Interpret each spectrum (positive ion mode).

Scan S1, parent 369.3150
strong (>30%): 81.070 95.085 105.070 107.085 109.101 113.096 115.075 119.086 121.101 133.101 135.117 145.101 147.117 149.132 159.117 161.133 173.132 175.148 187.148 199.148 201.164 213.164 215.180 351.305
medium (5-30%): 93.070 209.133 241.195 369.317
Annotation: Composition C26H41O+; not identified further. Class: Steroids and steroid derivatives. Eluted at 5.7 min.
Annotated peaks: 369.317 = precursor | 351.305 = C26H39+ (H2O lost) | 241.195 = C18H25+ | 215.180 = C16H23+ | 213.164 = C16H21+ | 201.164 = C15H21+ | 199.148 = C15H19+ | 187.148 = C14H19+ | 175.148 = C13H19+ | 173.132 = C13H17+ | 161.133 = C12H17+ | 159.117 = C12H15+ | 149.132 = C11H17+ | 147.117 = C11H15+ | 145.101 = C11H13+ | 135.117 = C10H15+ | 133.101 = C10H13+ | 121.101 = C9H13+ | 119.086 = C9H11+ | 113.096 = C7H13O+ | 109.101 = C8H13+ | 107.085 = C8H11+ | 105.070 = C8H9+ | 95.085 = C7H11+ | 93.070 = C7H9+ | 81.070 = C6H9+

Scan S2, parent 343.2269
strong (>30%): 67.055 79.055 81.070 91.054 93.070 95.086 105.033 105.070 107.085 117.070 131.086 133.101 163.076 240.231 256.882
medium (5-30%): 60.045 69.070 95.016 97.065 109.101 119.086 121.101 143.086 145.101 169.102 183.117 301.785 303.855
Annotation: Composition C22H31O3+; not identified further. Eluted at 5.7 min.
Annotated peaks: 183.117 = C14H15+ | 163.076 = C10H11O2+ | 145.101 = C11H13+ | 143.086 = C11H11+ | 133.101 = C10H13+ | 131.086 = C10H11+ | 121.101 = C9H13+ | 119.086 = C9H11+ | 117.070 = C9H9+ | 109.101 = C8H13+ | 107.085 = C8H11+ | 105.070 = C8H9+ | 105.033 = C7H5O+ | 97.065 = C6H9O+ | 95.086 = C7H11+ | 93.070 = C7H9+ | 91.054 = C7H7+ | 81.070 = C6H9+ | 79.055 = C6H7+ | 69.070 = C5H9+ | 67.055 = C5H7+
Chance of each structure for C22H32O4 [M+H-H2O]+: Iloprost, CC#CCC(C)C(O)C=CC1C(O)CC2CC(=CCCCC(=O)O)CC21 0.08 | none of these 0.92

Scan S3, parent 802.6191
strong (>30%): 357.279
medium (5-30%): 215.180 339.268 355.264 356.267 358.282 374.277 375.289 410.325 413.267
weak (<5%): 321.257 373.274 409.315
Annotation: Composition C48H84NO8+; not identified further. This ion alone may not settle the call. Eluted at 5.8 min.
Annotated peaks: 413.267 = C26H37O4+ | 410.325 = C24H44NO4+ | 409.315 = C21H45O7+ | 375.289 = C24H39O3+ | 373.274 = C24H37O3+ | 357.279 = C24H37O2+ | 355.264 = C24H35O2+ | 339.268 = C24H35O+ | 321.257 = C24H33+ | 215.180 = C16H23+

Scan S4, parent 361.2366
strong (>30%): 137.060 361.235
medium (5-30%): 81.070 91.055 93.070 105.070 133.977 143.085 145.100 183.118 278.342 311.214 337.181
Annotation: Composition C22H33O4+; not identified further. Eluted at 5.9 min.
Annotated peaks: 361.235 = precursor | 183.118 = C14H15+ | 145.100 = C11H13+ | 143.085 = C11H11+ | 137.060 = C8H9O2+ | 105.070 = C8H9+ | 93.070 = C7H9+ | 91.055 = C7H7+ | 81.070 = C6H9+

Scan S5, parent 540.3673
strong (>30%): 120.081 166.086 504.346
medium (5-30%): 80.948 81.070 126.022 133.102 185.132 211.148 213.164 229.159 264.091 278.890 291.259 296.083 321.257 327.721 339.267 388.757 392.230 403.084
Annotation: [M+H]+ of C33H49NO5. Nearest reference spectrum Phenylalanine conjugated chenodeoxycholic acid, CC(CCC(=O)NC(Cc1ccccc1)C(=O)O)C1CCC2C3C(O)CC4CC(O)CCC4(C)C3CCC12C; the fit is partial, so an isomer is as likely. Ambiguous: Phe-DCA (CC(CCC(=O)NC(Cc1ccccc1)C(=O)O)C1CCC2C3CCC4CC(O)CCC4(C)C3CC(O)C12C) fits too. Class: Steroids and steroid derivatives. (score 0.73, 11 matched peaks). Eluted at 6.1 min.
Annotated peaks: 504.346 = C33H46NO3+ (2 H2O lost) | 339.267 = C24H35O+ | 321.257 = C24H33+ | 229.159 = C16H21O+ | 213.164 = C16H21+ | 211.148 = C16H19+ | 185.132 = C14H17+ | 166.086 = C9H12NO2+ | 133.102 = C10H13+ | 120.081 = C8H10N+ | 81.070 = C6H9+

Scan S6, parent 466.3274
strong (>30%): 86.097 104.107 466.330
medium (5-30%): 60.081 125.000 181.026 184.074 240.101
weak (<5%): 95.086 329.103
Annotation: Lipid LPC O-15:1 (C23H48NO6P, [M+H]+); chains and positions are not fixed. Eluted at 6.1 min.
Annotated peaks: 466.330 = precursor | 184.074 = C5H15NO4P+ | 181.026 = C5H10O5P+ | 125.000 = C2H6O4P+ | 104.107 = C5H14NO+ | 95.086 = C7H11+ | 86.097 = C5H12N+ | 60.081 = C3H10N+

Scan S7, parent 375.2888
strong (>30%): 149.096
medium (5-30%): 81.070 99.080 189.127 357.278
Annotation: Composition C24H39O3+; not identified further. Eluted at 6.2 min.
Annotated peaks: 357.278 = C24H37O2+ (H2O lost) | 189.127 = C13H17O+ | 149.096 = C10H13O+ | 99.080 = C6H11O+ | 81.070 = C6H9+

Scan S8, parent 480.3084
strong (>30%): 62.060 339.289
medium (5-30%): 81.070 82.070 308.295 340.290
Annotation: [M+H]+ of LPE 18:1, C23H46NO7P (rule-based lipid annotation). Eluted at 6.3 min.
Annotated peaks: 339.289 = C21H39O3+ | 308.295 = C20H38NO+ | 81.070 = C6H9+ | 62.060 = C2H8NO+

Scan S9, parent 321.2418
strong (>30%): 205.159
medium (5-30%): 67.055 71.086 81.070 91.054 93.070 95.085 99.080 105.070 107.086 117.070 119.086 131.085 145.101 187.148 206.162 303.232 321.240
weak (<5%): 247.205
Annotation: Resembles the [M+H]+ spectrum of FA 18:3;O (m/z 295.2268); the precursor differs by +C2H2. 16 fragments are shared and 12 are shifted. Formula C20H32O3, [M+H]+. Probably C2H2 more (two carbons and a double bond); the site is not known. Treat the relationship as a lead only. Eluted at 6.8 min.
Annotated peaks: 321.240 = precursor | 303.232 = C20H31O2+ (H2O lost) | 205.159 = C14H21O+ | 187.148 = C14H19+ | 145.101 = C11H13+ | 131.085 = C10H11+ | 119.086 = C9H11+ | 117.070 = C9H9+ | 107.086 = C8H11+ | 105.070 = C8H9+ | 99.080 = C6H11O+ | 95.085 = C7H11+ | 93.070 = C7H9+ | 91.054 = C7H7+ | 81.070 = C6H9+ | 71.086 = C5H11+ | 67.055 = C5H7+

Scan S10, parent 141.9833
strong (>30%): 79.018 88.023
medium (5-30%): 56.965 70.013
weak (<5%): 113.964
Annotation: Unknown. Eluted at 7.0 min.

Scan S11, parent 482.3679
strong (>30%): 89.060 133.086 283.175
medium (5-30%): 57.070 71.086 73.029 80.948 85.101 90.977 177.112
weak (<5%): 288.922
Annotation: Likely formula C24H48O8 ([M+NH4]+, ion C24H52NO8+). Class: Carboxylic acids and derivatives. Eluted at 7.2 min.
Annotated peaks: 283.175 = C12H27O7+ | 177.112 = C8H17O4+ | 133.086 = C6H13O3+ | 89.060 = C4H9O2+ | 85.101 = C6H13+ | 73.029 = C3H5O2+ | 71.086 = C5H11+ | 57.070 = C4H9+
Chance of each structure for C24H48O8 [M+NH4]+: CCCCCCCCCCCOCCOCCOCCOCCOCCOCCOC=O (in silico) 0.06 | CCCCCCCCCCCC(=O)OCCOCCOCCOCCOCCOCCO 0.04 | none of these 0.90

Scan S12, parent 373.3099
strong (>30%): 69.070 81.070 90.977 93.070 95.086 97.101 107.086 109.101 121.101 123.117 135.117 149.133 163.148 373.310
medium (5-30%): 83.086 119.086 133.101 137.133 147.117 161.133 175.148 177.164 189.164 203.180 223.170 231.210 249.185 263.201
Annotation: Composition C25H41O2+; not identified further. Eluted at 7.4 min.
Annotated peaks: 373.310 = precursor | 263.201 = C17H27O2+ | 249.185 = C16H25O2+ | 231.210 = C17H27+ | 223.170 = C14H23O2+ | 203.180 = C15H23+ | 189.164 = C14H21+ | 177.164 = C13H21+ | 175.148 = C13H19+ | 163.148 = C12H19+ | 161.133 = C12H17+ | 149.133 = C11H17+ | 147.117 = C11H15+ | 137.133 = C10H17+ | 135.117 = C10H15+ | 133.101 = C10H13+ | 123.117 = C9H15+ | 121.101 = C9H13+ | 119.086 = C9H11+ | 109.101 = C8H13+ | 107.086 = C8H11+ | 97.101 = C7H13+ | 95.086 = C7H11+ | 93.070 = C7H9+ | 83.086 = C6H11+ | 81.070 = C6H9+ | 69.070 = C5H9+

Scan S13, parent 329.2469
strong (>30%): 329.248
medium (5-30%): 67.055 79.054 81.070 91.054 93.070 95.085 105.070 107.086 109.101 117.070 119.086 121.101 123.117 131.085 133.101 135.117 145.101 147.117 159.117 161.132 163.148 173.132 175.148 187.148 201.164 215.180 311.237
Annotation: Composition C22H33O2+; not identified further. Class: Fatty Acyls. Eluted at 7.6 min.
Annotated peaks: 329.248 = precursor | 311.237 = C22H31O+ (H2O lost) | 215.180 = C16H23+ | 201.164 = C15H21+ | 187.148 = C14H19+ | 175.148 = C13H19+ | 173.132 = C13H17+ | 163.148 = C12H19+ | 161.132 = C12H17+ | 159.117 = C12H15+ | 147.117 = C11H15+ | 145.101 = C11H13+ | 135.117 = C10H15+ | 133.101 = C10H13+ | 131.085 = C10H11+ | 123.117 = C9H15+ | 121.101 = C9H13+ | 119.086 = C9H11+ | 117.070 = C9H9+ | 109.101 = C8H13+ | 107.086 = C8H11+ | 105.070 = C8H9+ | 95.085 = C7H11+ | 93.070 = C7H9+ | 91.054 = C7H7+ | 81.070 = C6H9+ | 79.054 = C6H7+ | 67.055 = C5H7+

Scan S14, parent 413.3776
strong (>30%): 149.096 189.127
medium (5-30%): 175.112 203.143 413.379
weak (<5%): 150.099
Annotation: Composition C29H49O+; not identified further. Class: Prenol lipids. Eluted at 7.7 min.
Annotated peaks: 413.379 = precursor | 203.143 = C14H19O+ | 189.127 = C13H17O+ | 175.112 = C12H15O+ | 149.096 = C10H13O+

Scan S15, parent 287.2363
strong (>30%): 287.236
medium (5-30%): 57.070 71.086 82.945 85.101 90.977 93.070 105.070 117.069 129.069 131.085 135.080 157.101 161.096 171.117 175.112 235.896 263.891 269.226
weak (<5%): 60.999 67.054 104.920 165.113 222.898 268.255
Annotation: Composition C20H31O+; not identified further. Eluted at 7.8 min.
Annotated peaks: 287.236 = precursor | 269.226 = C20H29+ (H2O lost) | 175.112 = C12H15O+ | 171.117 = C13H15+ | 161.096 = C11H13O+ | 157.101 = C12H13+ | 135.080 = C9H11O+ | 131.085 = C10H11+ | 129.069 = C10H9+ | 117.069 = C9H9+ | 105.070 = C8H9+ | 93.070 = C7H9+ | 85.101 = C6H13+ | 71.086 = C5H11+ | 67.054 = C5H7+ | 57.070 = C4H9+

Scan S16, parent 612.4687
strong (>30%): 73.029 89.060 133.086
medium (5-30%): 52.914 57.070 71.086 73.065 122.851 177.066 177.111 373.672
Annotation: Likely formula C31H62O10 ([M+NH4]+, ion C31H66NO10+). Eluted at 8.2 min.
Annotated peaks: 133.086 = C6H13O3+ | 89.060 = C4H9O2+ | 73.065 = C4H9O+ | 73.029 = C3H5O2+ | 71.086 = C5H11+ | 57.070 = C4H9+

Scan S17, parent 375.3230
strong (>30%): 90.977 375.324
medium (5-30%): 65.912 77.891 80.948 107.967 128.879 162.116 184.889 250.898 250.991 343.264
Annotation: No confident match or formula. Eluted at 8.9 min.

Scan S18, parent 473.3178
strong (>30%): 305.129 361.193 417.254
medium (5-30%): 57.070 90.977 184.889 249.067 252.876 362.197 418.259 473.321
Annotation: Likely formula C29H45O3P ([M+H]+, ion C29H46O3P+). Class: Benzene and substituted derivatives. Eluted at 8.9 min.
Annotated peaks: 473.321 = precursor | 417.254 = C25H38O3P+ (C4H8 lost) | 361.193 = C21H30O3P+ | 305.129 = C17H22O3P+ | 249.067 = C13H14O3P+ | 57.070 = C4H9+
Chance of each structure for C29H45O3P [M+H]+: CC(C)(C)c1ccc(OP(C)(=O)Oc2ccc(C(C)(C)C)cc2C(C)(C)C)c(C(C)(C)C)c1 0.25 | bis(2,4-ditert-butylphenyl) methyl phosphite, COP(Oc1ccc(C(C)(C)C)cc1C(C)(C)C)Oc1ccc(C(C)(C)C)cc1C(C)(C)C 0.14 | Cc1cc(C(C)(C)C)c(OP(O)Oc2ccc(C(C)(C)C)cc2C(C)(C)C)c(C(C)(C)C)c1 0.11 | none of these 0.50

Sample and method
Sample origin: Mus musculus
Instrument: Q Exactive
Study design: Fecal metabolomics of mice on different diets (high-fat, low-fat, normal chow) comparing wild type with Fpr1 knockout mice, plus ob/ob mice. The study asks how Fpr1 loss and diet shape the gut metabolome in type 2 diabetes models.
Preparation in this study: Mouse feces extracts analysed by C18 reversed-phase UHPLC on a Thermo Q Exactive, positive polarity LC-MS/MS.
Sample metadata: medium: high-fat diet; genotype: Fpr1 knockout; material: feces
Data set: SEED - Fpr1
